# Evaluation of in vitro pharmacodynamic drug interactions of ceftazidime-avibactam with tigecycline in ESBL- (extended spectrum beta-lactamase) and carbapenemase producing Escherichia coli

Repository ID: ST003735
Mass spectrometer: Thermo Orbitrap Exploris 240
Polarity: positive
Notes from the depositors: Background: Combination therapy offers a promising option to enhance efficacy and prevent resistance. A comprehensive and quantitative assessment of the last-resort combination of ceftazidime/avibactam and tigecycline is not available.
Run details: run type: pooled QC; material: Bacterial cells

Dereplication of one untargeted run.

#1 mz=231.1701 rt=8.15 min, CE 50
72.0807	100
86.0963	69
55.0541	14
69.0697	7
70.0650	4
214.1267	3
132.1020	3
Putatively ValylIsoleucine (C11H22N2O3, [M+H]+): CCC(C)C(NC(=O)C(N)C(C)C)C(=O)O No standard was run, so an isomer is possible. Belongs to Carboxylic acids and derivatives.
Fragment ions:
  55.0541 = C4H7+
  70.0650 = C4H8N+
  72.0807 = C4H10N+
  86.0963 = C5H12N+
  132.1020 = C6H14NO2+ (loss of C5H9NO)

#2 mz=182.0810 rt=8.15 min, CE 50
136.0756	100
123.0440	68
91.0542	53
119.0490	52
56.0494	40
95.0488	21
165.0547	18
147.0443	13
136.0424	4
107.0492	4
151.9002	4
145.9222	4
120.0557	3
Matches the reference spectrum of Tyrosine. Formula C9H11NO3, ion [M+H]+, structure NC(Cc1ccc(O)cc1)C(=O)O. Compound class: Organic acids and derivatives / Carboxylic acids and derivatives.
Fragment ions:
  91.0542 = C7H7+ (loss of C2H5NO3)
  95.0488 = C6H7O+ (loss of C3H5NO2)
  107.0492 = C7H7O+ (loss of C2H5NO2)
  119.0490 = C8H7O+ (loss of CH5NO2)
  123.0440 = C7H7O2+ (loss of C2H5NO)
  136.0756 = C8H10NO+ (loss of CH2O2)
  147.0443 = C9H7O2+ (loss of H2O + NH3)
  165.0547 = C9H9O3+ (loss of NH3)

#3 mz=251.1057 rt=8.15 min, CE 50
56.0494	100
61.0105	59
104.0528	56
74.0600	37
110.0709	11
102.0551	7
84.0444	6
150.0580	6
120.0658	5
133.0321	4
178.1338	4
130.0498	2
Composition C9H19N2O4S+; not identified further. Class: Carboxylic acids and derivatives. (p = 1.00).
Fragment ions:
  56.0494 = C3H6N+
  61.0105 = C2H5S+
  74.0600 = C3H8NO+
  84.0444 = C4H6NO+
  102.0551 = C4H8NO2+
  104.0528 = C4H10NS+
  120.0658 = C4H10NO3+
  150.0580 = C5H12NO2S+

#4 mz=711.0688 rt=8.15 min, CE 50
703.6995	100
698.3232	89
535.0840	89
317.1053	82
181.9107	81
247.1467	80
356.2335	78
No annotation.

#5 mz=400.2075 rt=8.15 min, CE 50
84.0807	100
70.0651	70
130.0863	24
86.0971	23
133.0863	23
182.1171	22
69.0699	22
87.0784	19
Composition C18H30N3O7+; not identified further. Another ion of the same compound would help confirm this. (p = 0.93).
Fragment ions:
  69.0699 = C5H9+
  70.0651 = C4H8N+
  84.0807 = C5H10N+
  86.0971 = C5H12N+
  130.0863 = C6H12NO2+
  133.0863 = C6H13O3+
  182.1171 = C10H16NO2+

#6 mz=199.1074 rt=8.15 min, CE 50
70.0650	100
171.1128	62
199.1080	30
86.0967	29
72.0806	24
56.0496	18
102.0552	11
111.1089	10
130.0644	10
Likely formula C9H14N2O3 ([M+H]+, ion C9H15N2O3+). Class: Carboxylic acids and derivatives. (p = 0.71).
Fragment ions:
  56.0496 = C3H6N+
  70.0650 = C4H8N+
  72.0806 = C4H10N+
  86.0967 = C5H12N+
  102.0552 = C4H8NO2+ (loss of C5H7NO)
  171.1128 = C8H15N2O2+ (loss of CO)
  199.1080 = C9H15N2O3+ precursor

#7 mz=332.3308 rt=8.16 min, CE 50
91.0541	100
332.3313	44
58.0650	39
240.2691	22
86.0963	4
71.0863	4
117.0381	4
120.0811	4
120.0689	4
Composition C23H42N+; not identified further. Class: Benzene and substituted derivatives. (p = 1.00).
Fragment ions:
  58.0650 = C3H8N+
  71.0863 = C5H11+
  86.0963 = C5H12N+
  91.0541 = C7H7+
  240.2691 = C16H34N+ (loss of C7H8)
  332.3313 = C23H42N+ precursor

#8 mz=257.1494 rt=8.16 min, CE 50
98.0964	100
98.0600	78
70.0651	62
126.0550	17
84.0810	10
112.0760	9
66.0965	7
Likely formula C12H20N2O4 ([M+H]+, ion C12H21N2O4+). Class: Carboxylic acids and derivatives. (p = 0.76).
Fragment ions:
  70.0651 = C4H8N+
  84.0810 = C5H10N+
  98.0600 = C5H8NO+
  98.0964 = C6H12N+
  112.0760 = C6H10NO+
  126.0550 = C6H8NO2+
Chance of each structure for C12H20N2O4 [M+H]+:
  CCC(C)C(NC(=O)CN1CCCC1=O)C(=O)O (10%)
  CC(C)CC(NC(=O)C1CCCN1C=O)C(=O)O (in silico) (6%)
  CCC(C)C(NC(=O)C1CCCN1C=O)C(=O)O (in silico) (5%)
  CC(C)CC(NC(=O)CN1CCCC1=O)C(=O)O (3%)
  something else (76%)
